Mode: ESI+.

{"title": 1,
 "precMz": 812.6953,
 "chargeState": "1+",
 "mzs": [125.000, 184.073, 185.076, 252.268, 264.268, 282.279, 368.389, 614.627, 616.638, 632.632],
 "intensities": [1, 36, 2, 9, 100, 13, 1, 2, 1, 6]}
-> Head-group and chain ions give hexosylceramide: HexCer 18:1;O2/24:0, C48H93NO8, [M+H]+. RT 24.2 min.
Fragment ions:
632.632 C42H82NO2+
282.279 C18H36NO+
264.268 C18H34N+
252.268 C17H34N+

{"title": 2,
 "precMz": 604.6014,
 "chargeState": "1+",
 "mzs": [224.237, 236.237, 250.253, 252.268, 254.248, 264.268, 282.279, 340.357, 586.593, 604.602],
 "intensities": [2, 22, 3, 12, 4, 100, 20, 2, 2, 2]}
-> ceramide; Cer 18:1;O2/22:0; C40H79NO3; [M+H-H2O]+. RT 24.3 min.
Fragment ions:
604.602 C40H78NO2+ (precursor)
282.279 C18H36NO+
264.268 C18H34N+
252.268 C17H34N+
236.237 C16H30N+

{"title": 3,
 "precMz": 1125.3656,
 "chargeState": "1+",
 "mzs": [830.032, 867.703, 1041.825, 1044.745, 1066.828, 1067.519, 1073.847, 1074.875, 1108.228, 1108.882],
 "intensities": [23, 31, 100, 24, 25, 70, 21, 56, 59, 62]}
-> Unknown. RT 24.7 min.

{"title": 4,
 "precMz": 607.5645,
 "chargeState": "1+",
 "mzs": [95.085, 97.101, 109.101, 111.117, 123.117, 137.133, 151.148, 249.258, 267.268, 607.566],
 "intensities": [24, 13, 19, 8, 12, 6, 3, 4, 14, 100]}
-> Ion formula C39H75O4+; adduct and structure open. RT 24.8 min.
Fragment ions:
607.566 C39H75O4+ (precursor)
267.268 C18H35O+
249.258 C18H33+
151.148 C11H19+
137.133 C10H17+
123.117 C9H15+
111.117 C8H15+
109.101 C8H13+
97.101 C7H13+
95.085 C7H11+

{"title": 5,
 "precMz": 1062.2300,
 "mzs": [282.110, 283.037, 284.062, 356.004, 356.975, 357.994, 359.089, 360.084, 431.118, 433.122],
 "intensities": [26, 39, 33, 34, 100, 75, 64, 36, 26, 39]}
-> No confident match or formula. RT 24.9 min.

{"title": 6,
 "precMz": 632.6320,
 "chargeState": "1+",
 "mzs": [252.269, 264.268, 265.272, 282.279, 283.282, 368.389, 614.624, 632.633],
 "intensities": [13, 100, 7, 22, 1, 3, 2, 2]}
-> Cer 18:1;O2/24:0, C42H83NO3, [M+H-H2O]+; ceramide by its class-specific fragments. Double-bond positions are not determined. RT 25.0 min.
Fragment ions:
632.633 C42H82NO2+ (precursor)
282.279 C18H36NO+
264.268 C18H34N+
252.269 C17H34N+

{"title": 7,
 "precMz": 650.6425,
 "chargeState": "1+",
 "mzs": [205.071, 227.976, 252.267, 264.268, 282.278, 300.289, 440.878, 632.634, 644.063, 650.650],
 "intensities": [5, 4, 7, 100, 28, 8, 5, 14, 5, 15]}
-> Lipid: Cer 18:1;O2/24:0 (C42H83NO3, [M+H]+). RT 25.0 min.
Fragment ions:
650.650 C42H84NO3+ (precursor)
632.634 C42H82NO2+ loss of H2O
300.289 C18H38NO2+
282.278 C18H36NO+
264.268 C18H34N+
252.267 C17H34N+

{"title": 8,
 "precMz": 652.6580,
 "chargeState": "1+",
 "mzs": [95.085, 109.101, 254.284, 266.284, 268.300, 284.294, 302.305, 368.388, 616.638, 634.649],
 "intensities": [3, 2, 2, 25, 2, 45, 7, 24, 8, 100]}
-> Lipid Cer 42:0;O2 (C42H85NO3, [M+H]+), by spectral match. Sum composition; the individual chains are not resolved. RT 25.4 min.
Fragment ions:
634.649 C42H84NO2+ loss of H2O
616.638 C42H82NO+ loss of 2 H2O
368.388 C24H50NO+
302.305 C18H40NO2+
284.294 C18H38NO+
268.300 C18H38N+
266.284 C18H36N+
254.284 C17H36N+
109.101 C8H13+
95.085 C7H11+

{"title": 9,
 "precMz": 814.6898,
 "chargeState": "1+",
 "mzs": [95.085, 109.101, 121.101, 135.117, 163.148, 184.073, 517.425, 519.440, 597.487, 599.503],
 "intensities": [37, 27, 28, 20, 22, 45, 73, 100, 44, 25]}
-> [M+NH4]+ of TG 48:5, C51H88O6 (rule-based lipid annotation). RT 25.5 min.
Fragment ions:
599.503 C39H67O4+
597.487 C39H65O4+
519.440 C33H59O4+
517.425 C33H57O4+
163.148 C12H19+
135.117 C10H15+
121.101 C9H13+
109.101 C8H13+
95.085 C7H11+

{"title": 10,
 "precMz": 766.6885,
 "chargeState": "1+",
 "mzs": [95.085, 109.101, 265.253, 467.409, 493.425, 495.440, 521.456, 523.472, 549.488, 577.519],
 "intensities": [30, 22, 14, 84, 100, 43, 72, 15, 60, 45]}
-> Level 3: TG 44:1 | C47H88O6 | [M+NH4]+. Only the total of carbons and double bonds is known. RT 26.3 min.
Fragment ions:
577.519 C37H69O4+
549.488 C35H65O4+
523.472 C33H63O4+
521.456 C33H61O4+
495.440 C31H59O4+
493.425 C31H57O4+
467.409 C29H55O4+
265.253 C18H33O+
109.101 C8H13+
95.085 C7H11+

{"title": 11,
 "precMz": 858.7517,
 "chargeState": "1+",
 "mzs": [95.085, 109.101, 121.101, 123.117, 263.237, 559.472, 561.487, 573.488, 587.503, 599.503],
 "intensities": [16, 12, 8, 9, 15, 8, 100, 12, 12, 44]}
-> Lipid: TG 51:4 (C54H96O6, [M+NH4]+). RT 26.8 min.
Fragment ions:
599.503 C39H67O4+
587.503 C38H67O4+
573.488 C37H65O4+
561.487 C36H65O4+
559.472 C36H63O4+
263.237 C18H31O+
123.117 C9H15+
121.101 C9H13+
109.101 C8H13+
95.085 C7H11+

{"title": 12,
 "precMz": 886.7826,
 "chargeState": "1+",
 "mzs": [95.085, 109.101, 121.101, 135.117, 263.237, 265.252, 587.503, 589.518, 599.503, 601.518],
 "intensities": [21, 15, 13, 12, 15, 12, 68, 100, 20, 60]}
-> Lipid: TG 53:4 (C56H100O6, [M+NH4]+). Sum composition; the individual chains are not resolved. RT 27.3 min.
Fragment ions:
601.518 C39H69O4+
599.503 C39H67O4+
589.518 C38H69O4+
587.503 C38H67O4+
265.252 C18H33O+
263.237 C18H31O+
135.117 C10H15+
121.101 C9H13+
109.101 C8H13+
95.085 C7H11+

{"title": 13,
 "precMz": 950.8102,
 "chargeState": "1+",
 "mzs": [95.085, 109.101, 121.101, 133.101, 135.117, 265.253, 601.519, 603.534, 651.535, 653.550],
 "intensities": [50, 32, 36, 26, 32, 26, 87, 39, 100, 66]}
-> triacylglycerol; TG 58:7; C61H104O6; [M+NH4]+. Sum composition; the individual chains are not resolved. RT 27.3 min.
Fragment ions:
653.550 C43H73O4+
651.535 C43H71O4+
603.534 C39H71O4+
601.519 C39H69O4+
265.253 C18H33O+
135.117 C10H15+
133.101 C10H13+
121.101 C9H13+
109.101 C8H13+
95.085 C7H11+

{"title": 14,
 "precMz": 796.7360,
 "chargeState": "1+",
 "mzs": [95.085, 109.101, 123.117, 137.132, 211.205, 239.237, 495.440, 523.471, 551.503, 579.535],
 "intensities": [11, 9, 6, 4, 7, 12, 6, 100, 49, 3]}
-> Level 3: TG 46:0 | C49H94O6 | [M+NH4]+. Sum composition; the individual chains are not resolved. RT 27.5 min.
Fragment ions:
551.503 C35H67O4+
523.471 C33H63O4+
495.440 C31H59O4+
239.237 C16H31O+
211.205 C14H27O+
123.117 C9H15+
109.101 C8H13+
95.085 C7H11+

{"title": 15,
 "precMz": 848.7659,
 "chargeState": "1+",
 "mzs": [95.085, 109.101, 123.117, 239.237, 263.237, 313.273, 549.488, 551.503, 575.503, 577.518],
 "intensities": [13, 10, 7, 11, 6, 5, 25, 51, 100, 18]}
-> Level 3: TG 50:2 | C53H98O6 | [M+NH4]+. Only the total of carbons and double bonds is known. RT 27.5 min.
Fragment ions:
577.518 C37H69O4+
575.503 C37H67O4+
551.503 C35H67O4+
549.488 C35H65O4+
313.273 C19H37O3+
263.237 C18H31O+
239.237 C16H31O+
123.117 C9H15+
109.101 C8H13+
95.085 C7H11+

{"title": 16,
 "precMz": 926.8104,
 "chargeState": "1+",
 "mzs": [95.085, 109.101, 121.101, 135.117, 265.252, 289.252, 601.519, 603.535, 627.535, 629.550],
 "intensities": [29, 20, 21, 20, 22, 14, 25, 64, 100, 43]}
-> [M+NH4]+ of TG 56:5, C59H104O6 (rule-based lipid annotation). RT 27.6 min.
Fragment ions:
629.550 C41H73O4+
627.535 C41H71O4+
603.535 C39H71O4+
601.519 C39H69O4+
289.252 C20H33O+
265.252 C18H33O+
135.117 C10H15+
121.101 C9H13+
109.101 C8H13+
95.085 C7H11+

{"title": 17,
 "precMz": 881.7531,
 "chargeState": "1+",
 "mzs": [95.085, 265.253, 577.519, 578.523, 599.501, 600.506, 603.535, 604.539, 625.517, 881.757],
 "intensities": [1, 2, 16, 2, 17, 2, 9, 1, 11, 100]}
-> Likely formula C55H102O6 ([M+Na]+, ion C55H102NaO6+). RT 27.9 min.
Fragment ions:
881.757 C55H102NaO6+ (precursor)
625.517 C39H70NaO4+
603.535 C39H71O4+
577.519 C37H69O4+
265.253 C18H33O+
95.085 C7H11+

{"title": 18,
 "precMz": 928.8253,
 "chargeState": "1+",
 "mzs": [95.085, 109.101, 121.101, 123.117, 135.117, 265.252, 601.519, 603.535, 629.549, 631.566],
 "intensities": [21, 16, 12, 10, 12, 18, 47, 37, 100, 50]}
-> [M+NH4]+ of TG 56:4, C59H106O6 (rule-based lipid annotation). Only the total of carbons and double bonds is known. RT 27.9 min.
Fragment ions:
631.566 C41H75O4+
629.549 C41H73O4+
603.535 C39H71O4+
601.519 C39H69O4+
265.252 C18H33O+
135.117 C10H15+
123.117 C9H15+
121.101 C9H13+
109.101 C8H13+
95.085 C7H11+

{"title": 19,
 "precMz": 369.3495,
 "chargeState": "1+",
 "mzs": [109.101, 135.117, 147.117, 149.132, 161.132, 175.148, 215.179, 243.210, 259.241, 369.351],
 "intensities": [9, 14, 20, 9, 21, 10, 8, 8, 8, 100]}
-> Ion formula C27H45+; adduct and structure open. RT 28.0 min.
Fragment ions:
369.351 C27H45+ (precursor)
259.241 C19H31+
243.210 C18H27+
215.179 C16H23+
175.148 C13H19+
161.132 C12H17+
149.132 C11H17+
147.117 C11H15+
135.117 C10H15+
109.101 C8H13+

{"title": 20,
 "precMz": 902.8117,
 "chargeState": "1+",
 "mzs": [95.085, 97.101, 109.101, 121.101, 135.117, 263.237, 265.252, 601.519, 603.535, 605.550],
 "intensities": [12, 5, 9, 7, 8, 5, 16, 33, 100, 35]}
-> Level 3: TG 54:3 | C57H104O6 | [M+NH4]+. RT 28.0 min.
Fragment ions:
605.550 C39H73O4+
603.535 C39H71O4+
601.519 C39H69O4+
265.252 C18H33O+
263.237 C18H31O+
135.117 C10H15+
121.101 C9H13+
109.101 C8H13+
97.101 C7H13+
95.085 C7H11+

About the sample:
Acquired on: LTQ Velos ETD
Sample: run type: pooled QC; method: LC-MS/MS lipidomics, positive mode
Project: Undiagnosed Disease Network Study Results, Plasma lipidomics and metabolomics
